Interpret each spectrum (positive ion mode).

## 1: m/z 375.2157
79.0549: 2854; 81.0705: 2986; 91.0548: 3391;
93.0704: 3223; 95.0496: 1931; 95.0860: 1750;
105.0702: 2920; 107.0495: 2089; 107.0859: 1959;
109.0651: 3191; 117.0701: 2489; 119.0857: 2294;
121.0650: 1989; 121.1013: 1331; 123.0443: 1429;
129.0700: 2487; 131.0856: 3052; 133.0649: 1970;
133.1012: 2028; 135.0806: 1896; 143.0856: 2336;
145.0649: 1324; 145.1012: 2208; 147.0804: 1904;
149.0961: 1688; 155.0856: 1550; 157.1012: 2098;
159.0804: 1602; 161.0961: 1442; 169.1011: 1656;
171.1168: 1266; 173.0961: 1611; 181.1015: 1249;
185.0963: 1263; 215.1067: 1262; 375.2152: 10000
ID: Composition C22H31O5+; not identified further. Retention time: 8.4 min.
Fragment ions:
79.0549: C6H7+
81.0705: C6H9+
91.0548: C7H7+
93.0704: C7H9+
95.0496: C6H7O+
95.0860: C7H11+
105.0702: C8H9+
107.0495: C7H7O+
107.0859: C8H11+
109.0651: C7H9O+
117.0701: C9H9+
119.0857: C9H11+
121.0650: C8H9O+
121.1013: C9H13+
123.0443: C7H7O2+
129.0700: C10H9+
131.0856: C10H11+
133.0649: C9H9O+
133.1012: C10H13+
135.0806: C9H11O+
143.0856: C11H11+
145.0649: C10H9O+
145.1012: C11H13+
147.0804: C10H11O+
149.0961: C10H13O+
155.0856: C12H11+
157.1012: C12H13+
159.0804: C11H11O+
161.0961: C11H13O+
169.1011: C13H13+
171.1168: C13H15+
173.0961: C12H13O+
181.1015: C14H13+ (C8H18O5 lost)
185.0963: C13H13O+ (C9H18O4 lost)
215.1067: C14H15O2+ (C8H16O3 lost)
375.2152: C22H31O5+ (precursor)

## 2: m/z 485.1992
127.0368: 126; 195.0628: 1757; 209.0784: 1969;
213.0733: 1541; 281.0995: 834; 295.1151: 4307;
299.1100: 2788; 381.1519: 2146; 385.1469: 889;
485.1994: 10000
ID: Ion C21H34NaO11+, likely [M+Na]+ of C21H34O11; structure open. Class: Carboxylic acids and derivatives. Retention time: 8.4 min.
Fragment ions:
195.0628: C8H12NaO4+
209.0784: C9H14NaO4+
213.0733: C8H14NaO5+
281.0995: C12H18NaO6+
295.1151: C13H20NaO6+ (C8H14O5 lost)
299.1100: C12H20NaO7+ (C9H14O4 lost)
381.1519: C17H26NaO8+ (C4H8O3 lost)
385.1469: C16H26NaO9+ (C5H8O2 lost)
485.1994: C21H34NaO11+ (precursor)
Candidates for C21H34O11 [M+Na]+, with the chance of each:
0.23 COC(=O)CC(C)OC(=O)CC(C)OC(=O)CC(C)OC(=O)CC(C)OC(=O)CC(C)O (in silico)
0.77 none of these

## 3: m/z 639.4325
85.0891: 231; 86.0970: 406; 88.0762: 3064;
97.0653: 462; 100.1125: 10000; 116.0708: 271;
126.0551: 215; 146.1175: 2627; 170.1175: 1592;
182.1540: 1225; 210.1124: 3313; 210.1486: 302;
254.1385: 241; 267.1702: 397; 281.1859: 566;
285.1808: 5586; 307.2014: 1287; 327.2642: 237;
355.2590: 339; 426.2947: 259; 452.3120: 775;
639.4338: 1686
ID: Ion C33H59N4O8+, likely [M+H]+ of C33H58N4O8; structure open. Class: Peptidomimetics. Retention time: 8.4 min.
Fragment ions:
86.0970: C5H12N+
88.0762: C4H10NO+
97.0653: C6H9O+
100.1125: C6H14N+
146.1175: C7H16NO2+
170.1175: C9H16NO2+
182.1540: C11H20NO+
210.1124: C11H16NO3+
281.1859: C15H25N2O3+
285.1808: C14H25N2O4+
307.2014: C17H27N2O3+
452.3120: C24H42N3O5+ (C9H17NO3 lost)
639.4338: C33H59N4O8+ (precursor)

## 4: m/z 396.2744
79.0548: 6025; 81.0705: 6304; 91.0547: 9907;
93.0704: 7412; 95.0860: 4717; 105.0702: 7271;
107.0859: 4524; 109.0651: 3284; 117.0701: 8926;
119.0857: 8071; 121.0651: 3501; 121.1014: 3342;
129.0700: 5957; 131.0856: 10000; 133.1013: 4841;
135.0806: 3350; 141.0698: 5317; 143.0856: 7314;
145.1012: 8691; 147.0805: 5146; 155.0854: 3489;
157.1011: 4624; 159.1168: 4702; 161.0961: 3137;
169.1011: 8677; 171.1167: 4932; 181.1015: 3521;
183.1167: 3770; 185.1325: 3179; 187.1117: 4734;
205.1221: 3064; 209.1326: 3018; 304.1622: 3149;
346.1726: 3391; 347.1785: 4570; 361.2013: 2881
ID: Composition C22H38NO5+; not identified further. Retention time: 8.4 min.
Fragment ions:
79.0548: C6H7+
81.0705: C6H9+
91.0547: C7H7+
93.0704: C7H9+
95.0860: C7H11+
105.0702: C8H9+
107.0859: C8H11+
109.0651: C7H9O+
117.0701: C9H9+
119.0857: C9H11+
121.0651: C8H9O+
121.1014: C9H13+
129.0700: C10H9+
131.0856: C10H11+
133.1013: C10H13+
135.0806: C9H11O+
141.0698: C11H9+
143.0856: C11H11+
145.1012: C11H13+
147.0805: C10H11O+
155.0854: C12H11+
157.1011: C12H13+
159.1168: C12H15+
161.0961: C11H13O+
169.1011: C13H13+
171.1167: C13H15+
181.1015: C14H13+
183.1167: C14H15+
185.1325: C14H17+
187.1117: C13H15O+
205.1221: C13H17O2+ (C9H21NO3 lost)
209.1326: C16H17+ (C6H21NO5 lost)

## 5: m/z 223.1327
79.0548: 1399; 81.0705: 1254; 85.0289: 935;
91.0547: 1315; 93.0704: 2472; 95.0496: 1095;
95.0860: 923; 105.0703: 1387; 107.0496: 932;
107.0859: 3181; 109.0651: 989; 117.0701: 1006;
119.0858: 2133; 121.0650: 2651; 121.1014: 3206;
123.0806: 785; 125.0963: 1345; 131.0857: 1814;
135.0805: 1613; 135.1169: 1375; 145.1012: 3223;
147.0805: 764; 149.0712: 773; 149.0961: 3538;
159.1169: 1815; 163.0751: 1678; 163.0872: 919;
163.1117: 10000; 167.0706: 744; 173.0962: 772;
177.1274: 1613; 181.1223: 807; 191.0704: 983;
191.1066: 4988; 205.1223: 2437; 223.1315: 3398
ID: Composition C13H19O3+; not identified further. Retention time: 8.4 min.
Fragment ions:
79.0548: C6H7+ (C7H12O3 lost)
81.0705: C6H9+ (C7H10O3 lost)
85.0289: C4H5O2+ (C9H14O lost)
91.0547: C7H7+ (C6H12O3 lost)
93.0704: C7H9+ (C6H10O3 lost)
95.0496: C6H7O+ (C7H12O2 lost)
95.0860: C7H11+ (C6H8O3 lost)
105.0703: C8H9+ (C5H10O3 lost)
107.0496: C7H7O+ (C6H12O2 lost)
107.0859: C8H11+ (C5H8O3 lost)
109.0651: C7H9O+ (C6H10O2 lost)
117.0701: C9H9+ (C4H10O3 lost)
119.0858: C9H11+ (C4H8O3 lost)
121.0650: C8H9O+ (C5H10O2 lost)
121.1014: C9H13+ (C4H6O3 lost)
123.0806: C8H11O+ (C5H8O2 lost)
125.0963: C8H13O+ (C5H6O2 lost)
131.0857: C10H11+ (C3H8O3 lost)
135.0805: C9H11O+ (C4H8O2 lost)
135.1169: C10H15+ (C3H4O3 lost)
145.1012: C11H13+ (C2H6O3 lost)
147.0805: C10H11O+ (C3H8O2 lost)
149.0961: C10H13O+ (C3H6O2 lost)
159.1169: C12H15+ (CH2O2 + H2O lost)
163.0751: C10H11O2+ (C3H8O lost)
163.1117: C11H15O+ (C2H4O2 lost)
167.0706: C9H11O3+ (C4H8 lost)
173.0962: C12H13O+ (CH6O2 lost)
177.1274: C12H17O+ (CH2O2 lost)
181.1223: C11H17O2+ (C2H2O lost)
191.1066: C12H15O2+ (CH4O lost)
205.1223: C13H17O2+ (H2O lost)
223.1315: C13H19O3+ (precursor)

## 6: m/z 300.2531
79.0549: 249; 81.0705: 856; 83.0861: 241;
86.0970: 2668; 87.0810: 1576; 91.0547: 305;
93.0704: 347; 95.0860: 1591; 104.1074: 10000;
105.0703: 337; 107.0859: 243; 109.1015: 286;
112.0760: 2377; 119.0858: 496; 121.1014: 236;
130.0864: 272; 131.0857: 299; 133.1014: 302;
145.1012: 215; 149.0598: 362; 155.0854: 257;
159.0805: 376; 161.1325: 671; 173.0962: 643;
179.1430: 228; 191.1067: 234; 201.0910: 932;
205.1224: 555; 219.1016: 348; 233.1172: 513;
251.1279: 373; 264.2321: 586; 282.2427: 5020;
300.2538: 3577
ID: Ion C17H34NO3+, likely [M+H]+ of C17H33NO3; structure open. Retention time: 8.4 min.
Fragment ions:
81.0705: C6H9+
86.0970: C5H12N+
87.0810: C5H11O+
95.0860: C7H11+
104.1074: C5H14NO+ (C12H20O2 lost)
112.0760: C6H10NO+ (C11H24O2 lost)
119.0858: C9H11+ (C8H23NO3 lost)
161.1325: C12H17+ (C5H17NO3 lost)
264.2321: C17H30NO+ (2 H2O lost)
282.2427: C17H32NO2+ (H2O lost)
300.2538: C17H34NO3+ (precursor)

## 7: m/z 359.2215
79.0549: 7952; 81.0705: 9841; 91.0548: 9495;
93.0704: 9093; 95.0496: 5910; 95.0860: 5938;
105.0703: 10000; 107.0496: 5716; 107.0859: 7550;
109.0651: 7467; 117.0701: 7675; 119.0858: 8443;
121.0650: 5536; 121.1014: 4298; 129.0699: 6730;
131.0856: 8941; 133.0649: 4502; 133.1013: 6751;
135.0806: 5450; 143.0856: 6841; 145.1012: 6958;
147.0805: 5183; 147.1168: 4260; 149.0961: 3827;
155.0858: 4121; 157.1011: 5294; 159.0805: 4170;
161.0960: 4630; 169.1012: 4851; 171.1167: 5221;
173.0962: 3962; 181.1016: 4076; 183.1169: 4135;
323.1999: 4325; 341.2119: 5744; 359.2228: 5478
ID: Ion C22H31O4+, likely [M+H]+ of C22H30O4; structure open. Retention time: 8.5 min.
Fragment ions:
79.0549: C6H7+
81.0705: C6H9+
91.0548: C7H7+
93.0704: C7H9+
95.0496: C6H7O+
95.0860: C7H11+
105.0703: C8H9+
107.0496: C7H7O+
107.0859: C8H11+
109.0651: C7H9O+
117.0701: C9H9+
119.0858: C9H11+
121.0650: C8H9O+
121.1014: C9H13+
129.0699: C10H9+
131.0856: C10H11+
133.0649: C9H9O+
133.1013: C10H13+
135.0806: C9H11O+
143.0856: C11H11+
145.1012: C11H13+
147.0805: C10H11O+
147.1168: C11H15+
149.0961: C10H13O+
155.0858: C12H11+
157.1011: C12H13+
159.0805: C11H11O+
161.0960: C11H13O+ (C11H18O3 lost)
169.1012: C13H13+ (C9H18O4 lost)
171.1167: C13H15+ (C9H16O4 lost)
173.0962: C12H13O+ (C10H18O3 lost)
181.1016: C14H13+ (C8H18O4 lost)
183.1169: C14H15+ (C8H16O4 lost)
341.2119: C22H29O3+ (H2O lost)
359.2228: C22H31O4+ (precursor)
Candidates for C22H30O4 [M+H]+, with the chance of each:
0.24 Canrenoic acid, CC12CCC(=O)C=C1C=CC1C2CCC2(C)C1CCC2(O)CCC(=O)O
0.04 13-epi-13-J4-NeuroP, CCC1C(=O)C=CC1C=CC(O)CC=CCC=CCC=CCCC(=O)O
0.72 none of these

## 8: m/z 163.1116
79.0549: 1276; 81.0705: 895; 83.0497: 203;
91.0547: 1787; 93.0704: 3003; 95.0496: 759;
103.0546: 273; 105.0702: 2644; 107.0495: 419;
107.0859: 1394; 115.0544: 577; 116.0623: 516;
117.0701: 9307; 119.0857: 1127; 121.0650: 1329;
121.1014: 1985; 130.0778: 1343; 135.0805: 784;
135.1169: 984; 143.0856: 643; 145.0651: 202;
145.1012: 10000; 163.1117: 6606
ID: Composition C11H15O+; not identified further. Retention time: 8.5 min.
Fragment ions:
79.0549: C6H7+ (C5H8O lost)
81.0705: C6H9+ (C5H6O lost)
91.0547: C7H7+ (C4H8O lost)
93.0704: C7H9+ (C4H6O lost)
95.0496: C6H7O+ (C5H8 lost)
105.0702: C8H9+ (C3H6O lost)
107.0495: C7H7O+ (C4H8 lost)
107.0859: C8H11+ (C3H4O lost)
115.0544: C9H7+ (C2H8O lost)
117.0701: C9H9+ (C2H6O lost)
119.0857: C9H11+ (C2H4O lost)
121.0650: C8H9O+ (C3H6 lost)
121.1014: C9H13+ (C2H2O lost)
130.0778: C10H10+•
135.0805: C9H11O+ (C2H4 lost)
135.1169: C10H15+ (CO lost)
145.1012: C11H13+ (H2O lost)
163.1117: C11H15O+ (precursor)

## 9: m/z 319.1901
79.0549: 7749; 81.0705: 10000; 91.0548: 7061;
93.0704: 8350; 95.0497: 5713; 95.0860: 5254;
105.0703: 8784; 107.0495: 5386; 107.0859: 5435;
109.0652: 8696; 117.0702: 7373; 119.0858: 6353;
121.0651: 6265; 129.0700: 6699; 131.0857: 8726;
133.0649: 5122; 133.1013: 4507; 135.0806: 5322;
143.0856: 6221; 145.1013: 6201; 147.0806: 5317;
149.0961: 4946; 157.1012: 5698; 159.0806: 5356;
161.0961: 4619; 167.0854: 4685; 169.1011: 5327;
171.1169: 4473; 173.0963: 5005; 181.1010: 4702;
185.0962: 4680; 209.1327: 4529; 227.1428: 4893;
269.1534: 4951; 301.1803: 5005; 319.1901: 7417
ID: Composition C19H27O4+; not identified further. Retention time: 8.5 min.
Fragment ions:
79.0549: C6H7+
81.0705: C6H9+
91.0548: C7H7+
93.0704: C7H9+
95.0497: C6H7O+
95.0860: C7H11+
105.0703: C8H9+
107.0495: C7H7O+
107.0859: C8H11+
109.0652: C7H9O+
117.0702: C9H9+
119.0858: C9H11+
121.0651: C8H9O+ (C11H18O3 lost)
129.0700: C10H9+ (C9H18O4 lost)
131.0857: C10H11+ (C9H16O4 lost)
133.0649: C9H9O+ (C10H18O3 lost)
133.1013: C10H13+ (C9H14O4 lost)
135.0806: C9H11O+ (C10H16O3 lost)
143.0856: C11H11+ (C8H16O4 lost)
145.1013: C11H13+ (C8H14O4 lost)
147.0806: C10H11O+ (C9H16O3 lost)
149.0961: C10H13O+ (C9H14O3 lost)
157.1012: C12H13+ (C7H14O4 lost)
159.0806: C11H11O+ (C8H16O3 lost)
161.0961: C11H13O+ (C8H14O3 lost)
167.0854: C13H11+ (C6H16O4 lost)
169.1011: C13H13+ (C6H14O4 lost)
171.1169: C13H15+ (C6H12O4 lost)
173.0963: C12H13O+ (C7H14O3 lost)
185.0962: C13H13O+ (C6H14O3 lost)
209.1327: C16H17+ (C3H10O4 lost)
227.1428: C16H19O+ (C3H8O3 lost)
269.1534: C18H21O2+ (CH6O2 lost)
301.1803: C19H25O3+ (H2O lost)
319.1901: C19H27O4+ (precursor)

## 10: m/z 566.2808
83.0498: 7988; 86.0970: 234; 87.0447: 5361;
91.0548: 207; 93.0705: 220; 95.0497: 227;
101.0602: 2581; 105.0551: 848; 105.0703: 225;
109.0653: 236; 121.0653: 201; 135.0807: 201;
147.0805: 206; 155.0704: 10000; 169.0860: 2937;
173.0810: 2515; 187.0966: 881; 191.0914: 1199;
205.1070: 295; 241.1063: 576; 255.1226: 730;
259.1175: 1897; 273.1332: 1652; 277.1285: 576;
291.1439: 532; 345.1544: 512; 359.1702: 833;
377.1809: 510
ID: Ion C25H44NO13+, likely [M+NH4]+ of C25H40O13; structure open. Class: Carboxylic acids and derivatives. Retention time: 8.5 min.
Fragment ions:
83.0498: C5H7O+
87.0447: C4H7O2+
101.0602: C5H9O2+
105.0551: C4H9O3+
155.0704: C8H11O3+
169.0860: C9H13O3+
173.0810: C8H13O4+
187.0966: C9H15O4+
191.0914: C8H15O5+
255.1226: C13H19O5+
259.1175: C12H19O6+
273.1332: C13H21O6+
277.1285: C12H21O7+
291.1439: C13H23O7+
345.1544: C16H25O8+
359.1702: C17H27O8+
377.1809: C17H29O9+ (C8H15NO4 lost)

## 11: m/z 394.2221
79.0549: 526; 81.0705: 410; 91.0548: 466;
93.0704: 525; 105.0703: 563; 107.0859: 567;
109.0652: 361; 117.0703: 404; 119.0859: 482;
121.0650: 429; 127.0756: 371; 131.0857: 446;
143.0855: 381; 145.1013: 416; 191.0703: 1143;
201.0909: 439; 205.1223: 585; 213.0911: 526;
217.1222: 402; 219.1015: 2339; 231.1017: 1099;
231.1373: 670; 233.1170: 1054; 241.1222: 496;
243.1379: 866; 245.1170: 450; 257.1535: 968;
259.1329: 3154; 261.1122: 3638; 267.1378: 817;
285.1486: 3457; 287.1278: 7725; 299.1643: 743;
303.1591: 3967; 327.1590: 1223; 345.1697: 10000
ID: Ion C21H32NO6+, likely [M+NH4]+ of C21H28O6; structure open. Retention time: 8.6 min.
Fragment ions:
79.0549: C6H7+
81.0705: C6H9+
91.0548: C7H7+
93.0704: C7H9+
105.0703: C8H9+
107.0859: C8H11+
117.0703: C9H9+
119.0859: C9H11+
121.0650: C8H9O+
131.0857: C10H11+
145.1013: C11H13+
191.0703: C11H11O3+
201.0909: C13H13O2+ (C8H19NO4 lost)
205.1223: C13H17O2+ (C8H15NO4 lost)
213.0911: C14H13O2+ (C7H19NO4 lost)
217.1222: C14H17O2+ (C7H15NO4 lost)
219.1015: C13H15O3+ (C8H17NO3 lost)
231.1017: C14H15O3+ (C7H17NO3 lost)
233.1170: C14H17O3+ (C7H15NO3 lost)
243.1379: C16H19O2+ (C5H13NO4 lost)
245.1170: C15H17O3+ (C6H15NO3 lost)
257.1535: C17H21O2+ (C4H11NO4 lost)
259.1329: C16H19O3+ (C5H13NO3 lost)
261.1122: C15H17O4+ (C6H15NO2 lost)
267.1378: C18H19O2+ (C3H13NO4 lost)
285.1486: C18H21O3+ (C3H11NO3 lost)
299.1643: C19H23O3+ (C2H9NO3 lost)
303.1591: C18H23O4+ (C3H9NO2 lost)
327.1590: C20H23O4+ (CH9NO2 lost)
345.1697: C20H25O5+ (CH7NO lost)

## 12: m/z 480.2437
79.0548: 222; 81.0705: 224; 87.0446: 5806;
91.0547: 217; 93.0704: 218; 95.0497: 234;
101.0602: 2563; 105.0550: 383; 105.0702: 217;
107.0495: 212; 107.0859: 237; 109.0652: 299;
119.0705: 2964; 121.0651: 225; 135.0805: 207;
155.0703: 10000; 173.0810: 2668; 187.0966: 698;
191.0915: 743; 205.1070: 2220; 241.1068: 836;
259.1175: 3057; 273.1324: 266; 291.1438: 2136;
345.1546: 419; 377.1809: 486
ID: Ion C21H38NO11+, likely [M+NH4]+ of C21H34O11; structure open. Class: Carboxylic acids and derivatives. Retention time: 8.7 min.
Fragment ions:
87.0446: C4H7O2+
101.0602: C5H9O2+
119.0705: C5H11O3+
155.0703: C8H11O3+
173.0810: C8H13O4+
187.0966: C9H15O4+
191.0915: C8H15O5+
205.1070: C9H17O5+
241.1068: C12H17O5+
259.1175: C12H19O6+
291.1438: C13H23O7+ (C8H15NO4 lost)
345.1546: C16H25O8+ (C5H13NO3 lost)
377.1809: C17H29O9+ (C4H9NO2 lost)
Candidates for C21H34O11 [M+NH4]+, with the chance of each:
0.18 COC(=O)CC(C)OC(=O)CC(C)OC(=O)CC(C)OC(=O)CC(C)OC(=O)CC(C)O (in silico)
0.82 none of these

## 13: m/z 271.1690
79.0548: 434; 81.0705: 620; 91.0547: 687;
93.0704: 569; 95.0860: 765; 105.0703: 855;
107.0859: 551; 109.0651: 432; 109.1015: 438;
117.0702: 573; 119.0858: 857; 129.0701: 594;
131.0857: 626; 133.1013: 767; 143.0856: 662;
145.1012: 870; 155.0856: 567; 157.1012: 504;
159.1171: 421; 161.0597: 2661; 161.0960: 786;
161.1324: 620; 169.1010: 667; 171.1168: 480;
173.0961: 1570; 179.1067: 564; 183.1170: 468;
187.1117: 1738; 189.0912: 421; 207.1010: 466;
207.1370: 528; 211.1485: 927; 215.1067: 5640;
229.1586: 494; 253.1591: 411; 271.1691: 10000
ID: Composition C18H23O2+; not identified further. Retention time: 8.7 min.
Fragment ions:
79.0548: C6H7+ (C12H16O2 lost)
81.0705: C6H9+ (C12H14O2 lost)
91.0547: C7H7+ (C11H16O2 lost)
93.0704: C7H9+ (C11H14O2 lost)
95.0860: C7H11+ (C11H12O2 lost)
105.0703: C8H9+ (C10H14O2 lost)
107.0859: C8H11+ (C10H12O2 lost)
109.0651: C7H9O+ (C11H14O lost)
109.1015: C8H13+ (C10H10O2 lost)
117.0702: C9H9+ (C9H14O2 lost)
119.0858: C9H11+ (C9H12O2 lost)
129.0701: C10H9+ (C8H14O2 lost)
131.0857: C10H11+ (C8H12O2 lost)
133.1013: C10H13+ (C8H10O2 lost)
143.0856: C11H11+ (C7H12O2 lost)
145.1012: C11H13+ (C7H10O2 lost)
155.0856: C12H11+ (C6H12O2 lost)
157.1012: C12H13+ (C6H10O2 lost)
159.1171: C12H15+ (C6H8O2 lost)
161.0597: C10H9O2+ (C8H14 lost)
161.0960: C11H13O+ (C7H10O lost)
161.1324: C12H17+ (C6H6O2 lost)
169.1010: C13H13+ (C5H10O2 lost)
171.1168: C13H15+ (C5H8O2 lost)
173.0961: C12H13O+ (C6H10O lost)
179.1067: C11H15O2+ (C7H8 lost)
183.1170: C14H15+ (C4H8O2 lost)
187.1117: C13H15O+ (C5H8O lost)
189.0912: C12H13O2+ (C6H10 lost)
211.1485: C16H19+ (C2H4O2 lost)
215.1067: C14H15O2+ (C4H8 lost)
229.1586: C16H21O+ (C2H2O lost)
253.1591: C18H21O+ (H2O lost)
271.1691: C18H23O2+ (precursor)

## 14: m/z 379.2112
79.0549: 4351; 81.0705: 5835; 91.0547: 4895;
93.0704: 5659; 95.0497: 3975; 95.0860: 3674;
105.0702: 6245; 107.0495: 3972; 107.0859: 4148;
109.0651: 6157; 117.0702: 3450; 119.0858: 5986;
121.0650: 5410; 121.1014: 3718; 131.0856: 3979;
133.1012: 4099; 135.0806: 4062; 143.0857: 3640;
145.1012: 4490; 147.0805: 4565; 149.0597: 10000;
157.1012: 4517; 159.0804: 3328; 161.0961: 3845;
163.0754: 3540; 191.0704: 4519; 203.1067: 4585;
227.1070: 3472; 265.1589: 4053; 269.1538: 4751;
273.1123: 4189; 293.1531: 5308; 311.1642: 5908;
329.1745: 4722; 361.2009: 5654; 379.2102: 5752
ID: Ion C21H31O6+, likely [M+H]+ of C21H30O6; structure open. Retention time: 8.7 min.
Fragment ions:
79.0549: C6H7+
81.0705: C6H9+
91.0547: C7H7+
93.0704: C7H9+
95.0497: C6H7O+
95.0860: C7H11+
105.0702: C8H9+
107.0495: C7H7O+
107.0859: C8H11+
109.0651: C7H9O+
117.0702: C9H9+
119.0858: C9H11+
121.0650: C8H9O+
121.1014: C9H13+
131.0856: C10H11+
133.1012: C10H13+
135.0806: C9H11O+
143.0857: C11H11+
145.1012: C11H13+
147.0805: C10H11O+
149.0597: C9H9O2+
157.1012: C12H13+
159.0804: C11H11O+
161.0961: C11H13O+
163.0754: C10H11O2+
191.0704: C11H11O3+ (C10H20O3 lost)
203.1067: C13H15O2+ (C8H16O4 lost)
265.1589: C19H21O+ (C2H10O5 lost)
269.1538: C18H21O2+ (C3H10O4 lost)
293.1531: C20H21O2+ (CH10O4 lost)
311.1642: C20H23O3+ (CH8O3 lost)
329.1745: C20H25O4+ (CH6O2 lost)
361.2009: C21H29O5+ (H2O lost)
379.2102: C21H31O6+ (precursor)

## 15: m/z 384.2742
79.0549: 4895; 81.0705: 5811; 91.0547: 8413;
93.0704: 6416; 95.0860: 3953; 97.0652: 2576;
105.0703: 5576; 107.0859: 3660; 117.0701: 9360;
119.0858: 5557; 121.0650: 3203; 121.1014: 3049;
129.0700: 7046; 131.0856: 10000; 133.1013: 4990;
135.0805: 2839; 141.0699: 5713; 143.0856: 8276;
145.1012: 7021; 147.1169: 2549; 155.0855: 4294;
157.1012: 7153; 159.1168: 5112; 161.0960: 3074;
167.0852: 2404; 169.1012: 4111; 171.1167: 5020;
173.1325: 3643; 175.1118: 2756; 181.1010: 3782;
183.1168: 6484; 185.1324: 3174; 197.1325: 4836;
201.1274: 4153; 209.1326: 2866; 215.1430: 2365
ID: Composition C21H38NO5+; not identified further. Retention time: 8.8 min.
Fragment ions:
79.0549: C6H7+
81.0705: C6H9+
91.0547: C7H7+
93.0704: C7H9+
95.0860: C7H11+
97.0652: C6H9O+
105.0703: C8H9+
107.0859: C8H11+
117.0701: C9H9+
119.0858: C9H11+
121.0650: C8H9O+
121.1014: C9H13+
129.0700: C10H9+
131.0856: C10H11+
133.1013: C10H13+
135.0805: C9H11O+
141.0699: C11H9+
143.0856: C11H11+
145.1012: C11H13+
147.1169: C11H15+
155.0855: C12H11+
157.1012: C12H13+
159.1168: C12H15+
161.0960: C11H13O+
167.0852: C13H11+
169.1012: C13H13+
171.1167: C13H15+
173.1325: C13H17+
175.1118: C12H15O+
181.1010: C14H13+
183.1168: C14H15+
185.1324: C14H17+ (C7H21NO5 lost)
197.1325: C15H17+ (C6H21NO5 lost)
201.1274: C14H17O+ (C7H21NO4 lost)
209.1326: C16H17+ (C5H21NO5 lost)

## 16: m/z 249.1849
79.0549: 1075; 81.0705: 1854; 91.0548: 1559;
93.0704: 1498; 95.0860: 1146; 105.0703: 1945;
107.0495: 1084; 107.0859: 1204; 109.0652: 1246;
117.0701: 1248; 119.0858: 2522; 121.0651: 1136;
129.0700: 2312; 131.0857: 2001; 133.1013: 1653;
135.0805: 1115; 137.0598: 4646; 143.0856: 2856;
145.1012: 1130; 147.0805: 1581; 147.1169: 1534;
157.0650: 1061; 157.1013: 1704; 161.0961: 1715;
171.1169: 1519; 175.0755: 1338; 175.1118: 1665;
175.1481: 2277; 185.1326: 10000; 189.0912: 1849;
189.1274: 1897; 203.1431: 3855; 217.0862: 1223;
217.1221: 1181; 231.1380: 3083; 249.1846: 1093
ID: Composition C16H25O2+; not identified further. Retention time: 8.8 min.
Fragment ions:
79.0549: C6H7+ (C10H18O2 lost)
81.0705: C6H9+ (C10H16O2 lost)
91.0548: C7H7+ (C9H18O2 lost)
93.0704: C7H9+ (C9H16O2 lost)
95.0860: C7H11+ (C9H14O2 lost)
105.0703: C8H9+ (C8H16O2 lost)
107.0495: C7H7O+ (C9H18O lost)
107.0859: C8H11+ (C8H14O2 lost)
109.0652: C7H9O+ (C9H16O lost)
117.0701: C9H9+ (C7H16O2 lost)
119.0858: C9H11+ (C7H14O2 lost)
121.0651: C8H9O+ (C8H16O lost)
129.0700: C10H9+ (C6H16O2 lost)
131.0857: C10H11+ (C6H14O2 lost)
133.1013: C10H13+ (C6H12O2 lost)
135.0805: C9H11O+ (C7H14O lost)
137.0598: C8H9O2+ (C8H16 lost)
145.1012: C11H13+ (C5H12O2 lost)
147.0805: C10H11O+ (C6H14O lost)
147.1169: C11H15+ (C5H10O2 lost)
161.0961: C11H13O+ (C5H12O lost)
171.1169: C13H15+ (C3H10O2 lost)
175.1118: C12H15O+ (C4H10O lost)
175.1481: C13H19+ (C3H6O2 lost)
185.1326: C14H17+ (C2H8O2 lost)
189.1274: C13H17O+ (C3H8O lost)
203.1431: C14H19O+ (C2H6O lost)
249.1846: C16H25O2+ (precursor)

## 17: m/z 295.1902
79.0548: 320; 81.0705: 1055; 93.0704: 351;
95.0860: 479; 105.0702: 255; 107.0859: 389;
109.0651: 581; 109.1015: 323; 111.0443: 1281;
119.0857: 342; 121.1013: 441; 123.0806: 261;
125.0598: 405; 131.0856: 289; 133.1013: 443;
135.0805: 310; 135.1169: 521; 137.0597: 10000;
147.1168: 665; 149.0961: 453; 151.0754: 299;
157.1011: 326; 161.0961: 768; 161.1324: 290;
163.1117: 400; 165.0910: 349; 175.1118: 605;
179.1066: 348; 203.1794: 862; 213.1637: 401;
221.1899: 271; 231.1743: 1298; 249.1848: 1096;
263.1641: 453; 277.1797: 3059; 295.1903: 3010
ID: Ion C17H27O4+, likely [M+H]+ of C17H26O4; structure open. Retention time: 8.9 min.
Fragment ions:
81.0705: C6H9+
95.0860: C7H11+
109.0651: C7H9O+ (C10H18O3 lost)
111.0443: C6H7O2+ (C11H20O2 lost)
121.1013: C9H13+ (C8H14O4 lost)
125.0598: C7H9O2+ (C10H18O2 lost)
133.1013: C10H13+ (C7H14O4 lost)
135.1169: C10H15+ (C7H12O4 lost)
137.0597: C8H9O2+ (C9H18O2 lost)
147.1168: C11H15+ (C6H12O4 lost)
149.0961: C10H13O+ (C7H14O3 lost)
161.0961: C11H13O+ (C6H14O3 lost)
163.1117: C11H15O+ (C6H12O3 lost)
175.1118: C12H15O+ (C5H12O3 lost)
203.1794: C15H23+ (C2H4O4 lost)
213.1637: C16H21+ (CH6O4 lost)
231.1743: C16H23O+ (CH2O2 + H2O lost)
249.1848: C16H25O2+ (CH2O2 lost)
263.1641: C16H23O3+ (CH4O lost)
277.1797: C17H25O3+ (H2O lost)
295.1903: C17H27O4+ (precursor)

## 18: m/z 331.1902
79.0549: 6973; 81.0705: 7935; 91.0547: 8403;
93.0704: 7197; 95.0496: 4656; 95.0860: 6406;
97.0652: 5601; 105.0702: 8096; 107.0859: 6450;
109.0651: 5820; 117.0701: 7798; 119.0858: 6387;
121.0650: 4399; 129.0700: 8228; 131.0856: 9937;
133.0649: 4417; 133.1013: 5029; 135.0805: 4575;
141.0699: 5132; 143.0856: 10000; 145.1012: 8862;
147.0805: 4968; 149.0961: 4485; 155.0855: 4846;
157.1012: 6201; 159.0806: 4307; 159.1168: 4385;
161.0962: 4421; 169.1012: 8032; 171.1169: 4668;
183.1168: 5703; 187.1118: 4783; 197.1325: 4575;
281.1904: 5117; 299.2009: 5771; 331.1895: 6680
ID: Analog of 4-Androsten-11beta-ol-3,17-dione (CC12CC(O)C3C(CCC4=CC(=O)CCC43C)C1CCC2=O); mass difference +27.9949, +CO. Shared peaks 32, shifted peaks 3. Formula C20H26O4, [M+H]+. The link is tentative. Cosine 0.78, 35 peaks. Retention time: 8.9 min.
Fragment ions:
79.0549: C6H7+
81.0705: C6H9+
91.0547: C7H7+
93.0704: C7H9+
95.0496: C6H7O+
95.0860: C7H11+
97.0652: C6H9O+
105.0702: C8H9+
107.0859: C8H11+
109.0651: C7H9O+
117.0701: C9H9+
119.0858: C9H11+
121.0650: C8H9O+
129.0700: C10H9+
131.0856: C10H11+
133.0649: C9H9O+ (C11H18O3 lost)
133.1013: C10H13+ (C10H14O4 lost)
135.0805: C9H11O+ (C11H16O3 lost)
141.0699: C11H9+ (C9H18O4 lost)
143.0856: C11H11+ (C9H16O4 lost)
145.1012: C11H13+ (C9H14O4 lost)
147.0805: C10H11O+ (C10H16O3 lost)
149.0961: C10H13O+ (C10H14O3 lost)
155.0855: C12H11+ (C8H16O4 lost)
157.1012: C12H13+ (C8H14O4 lost)
159.0806: C11H11O+ (C9H16O3 lost)
159.1168: C12H15+ (C8H12O4 lost)
161.0962: C11H13O+ (C9H14O3 lost)
169.1012: C13H13+ (C7H14O4 lost)
171.1169: C13H15+ (C7H12O4 lost)
183.1168: C14H15+ (C6H12O4 lost)
187.1118: C13H15O+ (C7H12O3 lost)
331.1895: C20H27O4+ (precursor)

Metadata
Source given for the study: environmental samples
Acquired on: Q Exactive
Study design: Seawater dissolved organic matter from a California red tide event was profiled by LC-MS/MS in positive mode. Samples were acquired with standard data-dependent acquisition and with IODA-guided acquisition, across several sample types and sites with triplicate injections.
Preparation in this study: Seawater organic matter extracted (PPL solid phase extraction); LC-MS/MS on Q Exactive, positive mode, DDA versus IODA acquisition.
Material: seawater dissolved organic matter
Method: DDA acquisition, positive mode
Project: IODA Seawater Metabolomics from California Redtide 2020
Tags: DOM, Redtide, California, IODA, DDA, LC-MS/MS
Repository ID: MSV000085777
